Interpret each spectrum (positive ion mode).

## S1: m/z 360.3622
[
91.0546[4] C7H7+
104.0605[3]
119.0853[32] C9H11+
120.0894[5]
163.0785[3]
163.1463[3]
175.0954[3]
240.2678[18] C16H34N+ (loss of C9H12)
343.2426[3]
360.3591[100] precursor
]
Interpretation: Composition C25H46N+; not identified further. Likely class: Benzene and substituted derivatives. Eluted at 167 s.

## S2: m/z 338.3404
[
97.0661[2]
97.0997[4]
100.0755[3] C5H10NO+
109.1015[4] C8H13+
111.1157[3] C8H15+
240.2317[2] C15H30NO+ (loss of C7H14)
303.3026[8] C22H39+ (loss of H2O + NH3)
321.3153[14] C22H41O+ (loss of NH3)
322.3196[4]
338.3406[100] precursor
]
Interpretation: Composition C22H44NO+; not identified further. Likely class: Fatty Acyls. Eluted at 214 s.

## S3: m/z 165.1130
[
80.9512[4]
83.0596[5] C4H7N2+ (loss of C4H6N2)
98.0551[3]
107.0210[5]
123.0910[4] C7H11N2+ (loss of CH2N2)
124.0866[36] C6H10N3+ (loss of C2H3N)
148.0880[9] C8H10N3+ (loss of NH3)
149.0630[2]
165.1129[100] precursor
]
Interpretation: Composition C8H13N4+; not identified further. Eluted at 233 s.

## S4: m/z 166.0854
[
80.9484[9]
120.0809[11] C8H10N+ (loss of CH2O2)
124.0872[100]
151.0136[8]
]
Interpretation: C9H12NO2+; most likely C9H11NO2 as [M+H]+. No structure assigned. Eluted at 488 s.
Ranked candidates for C9H11NO2 [M+H]+: Phenylalanine, NC(Cc1ccccc1)C(=O)O 11% | not listed 89%

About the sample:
Acquired on: maXis
Run type: blank
Data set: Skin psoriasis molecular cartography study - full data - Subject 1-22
